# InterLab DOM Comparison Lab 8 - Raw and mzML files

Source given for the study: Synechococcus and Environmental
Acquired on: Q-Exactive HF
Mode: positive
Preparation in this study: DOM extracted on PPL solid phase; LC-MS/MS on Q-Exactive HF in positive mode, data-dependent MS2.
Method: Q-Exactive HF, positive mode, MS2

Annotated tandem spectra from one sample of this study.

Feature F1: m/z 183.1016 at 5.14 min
151.0754/1000 = C9H11O2+ (CH4O lost)
123.0806/717 = C8H11O+ (C2H4O2 lost)
98.9846/652
127.0156/394
141.0910/319 = C8H13O2+ (C2H2O lost)
183.1017/304 = C10H15O3+ precursor
109.0651/284 = C7H9O+ (C3H6O2 lost)
155.0467/201
95.0860/201 = C7H11+ (C3H4O3 lost)
165.0910/182 = C10H13O2+ (H2O lost)
113.9640/174
137.0961/165 = C9H13O+ (CH2O2 lost)
123.0443/120 = C7H7O2+ (C3H8O lost)
131.9744/106
151.0390/87
159.9692/84
118.9676/80
105.0703/63 = C8H9+ (C2H6O3 lost)
141.9834/61
109.1016/61 = C8H13+ (C2H2O3 lost)
95.0496/57 = C6H7O+ (C4H8O2 lost)
119.0858/54 = C9H11+ (CH2O2 + H2O lost)
155.1065/49 = C9H15O2+ (CO lost)
141.9588/48
81.0705/45 = C6H9+
154.9904/43
147.0806/39
165.0547/36
Identity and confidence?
Composition C10H15O3+; not identified further.

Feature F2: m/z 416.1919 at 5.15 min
245.1019/1000 = C11H17O6+
155.0703/555 = C8H11O3+
195.0652/276 = C10H11O4+
137.0598/201 = C8H9O2+
227.0913/194 = C11H15O5+
214.8053/186
399.1647/167 = C19H27O9+ (NH3 lost)
213.0757/165 = C10H13O5+
167.0703/139 = C9H11O3+
381.1542/127 = C19H25O8+ (H2O + NH3 lost)
111.0443/104 = C6H7O2+
81.0704/69 = C6H9+
363.1436/63 = C19H23O7+ (2 H2O + NH3 lost)
127.0756/62 = C7H11O2+
149.0597/53 = C9H9O2+
109.0650/45 = C7H9O+
381.1183/45
177.0545/45 = C10H9O3+
349.1283/43 = C18H21O7+ (CH9NO2 lost)
153.0546/43 = C8H9O3+
367.1392/41 = C18H23O8+ (CH7NO lost)
135.0442/37
121.0649/34
353.1233/33
335.1478/30
Which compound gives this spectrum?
Ion C19H30NO9+, likely [M+NH4]+ of C19H26O9; structure open.

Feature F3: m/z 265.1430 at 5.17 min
265.1431/1000 = C15H21O4+ precursor
219.1379/503 = C14H19O2+ (CH2O2 lost)
247.1330/325 = C15H19O3+ (H2O lost)
205.0860/317 = C12H13O3+ (C3H8O lost)
205.1224/238 = C13H17O2+ (C2H4O2 lost)
219.1018/226 = C13H15O3+ (C2H6O lost)
177.0910/218 = C11H13O2+ (C4H8O2 lost)
163.0753/202 = C10H11O2+
233.0808/164
159.0804/159 = C11H11O+
247.0965/156
191.1067/141 = C12H15O2+ (C3H6O2 lost)
173.0961/140 = C12H13O+ (C3H8O3 lost)
191.0704/138 = C11H11O3+ (C4H10O lost)
187.0755/134 = C12H11O2+ (C3H10O2 lost)
237.1485/130 = C14H21O3+ (CO lost)
159.1170/126 = C12H15+
161.0962/113 = C11H13O+
165.0909/113 = C10H13O2+
145.1014/112 = C11H13+
229.1229/110 = C15H17O2+ (2 H2O lost)
119.0857/107 = C9H11+
133.1014/106 = C10H13+
187.1118/103 = C13H15O+ (C2H6O3 lost)
201.1272/102 = C14H17O+ (CH2O2 + H2O lost)
149.0962/102 = C10H13O+
201.0909/90 = C13H13O2+ (C2H8O2 lost)
175.1116/89 = C12H15O+ (C3H6O3 lost)
Best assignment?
Composition C15H21O4+; not identified further.

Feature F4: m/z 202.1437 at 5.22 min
170.1175/1000 = C9H16NO2+ (CH4O lost)
125.0963/325 = C8H13O+ (C2H7NO2 lost)
97.1016/208 = C7H13+
153.0910/168 = C9H13O2+ (CH7NO lost)
107.0859/167 = C8H11+ (C2H9NO3 lost)
135.0805/158 = C9H11O+ (CH9NO2 lost)
142.1227/106 = C8H16NO+ (C2H4O2 lost)
152.1070/81 = C9H14NO+ (CH6O2 lost)
83.0861/66 = C6H11+
124.1122/42 = C8H14N+ (C2H6O3 lost)
Which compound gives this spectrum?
Ion C10H20NO3+, likely [M+H]+ of C10H19NO3; structure open. Likely class: Fatty Acyls.
Possible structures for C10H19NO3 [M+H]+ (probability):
- methyl 9-amino-9-oxononanoate, COC(=O)CCCCCCCC(N)=O, p=0.42
- 10-amino-10-oxodecanoic acid, NC(=O)CCCCCCCCC(=O)O, p=0.03
- 8-amino-3,6-dimethyl-8-oxooctanoic acid, CC(CCC(C)CC(=O)O)CC(N)=O, p=0.03
- something else, p=0.52

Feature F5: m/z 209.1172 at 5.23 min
209.1173/1000 = C12H17O3+ precursor
191.1066/606 = C12H15O2+ (H2O lost)
163.1117/443 = C11H15O+ (CH2O2 lost)
149.0961/299 = C10H13O+ (C2H4O2 lost)
145.1012/258 = C11H13+ (CH2O2 + H2O lost)
149.0598/177 = C9H9O2+ (C3H8O lost)
91.0547/134 = C7H7+
173.0961/133 = C12H13O+ (2 H2O lost)
121.0650/123 = C8H9O+ (C4H8O2 lost)
93.0704/122 = C7H9+
121.1015/114 = C9H13+ (C3H4O3 lost)
135.0805/111 = C9H11O+ (C3H6O2 lost)
181.0860/106 = C10H13O3+ (C2H4 lost)
109.0651/96 = C7H9O+
107.0859/95 = C8H11+
163.0754/93 = C10H11O2+ (C2H6O lost)
177.0548/91
135.0442/90 = C8H7O2+ (C4H10O lost)
191.1429/82
83.0497/76 = C5H7O+
105.0703/68 = C8H9+
135.1170/63 = C10H15+ (C2H2O3 lost)
167.0703/61 = C9H11O3+ (C3H6 lost)
167.1066/58 = C10H15O2+ (C2H2O lost)
177.0910/57 = C11H13O2+ (CH4O lost)
191.0705/51
123.0809/50 = C8H11O+ (C4H6O2 lost)
131.0856/49 = C10H11+ (C2H6O3 lost)
Identity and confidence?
Composition C12H17O3+; not identified further.
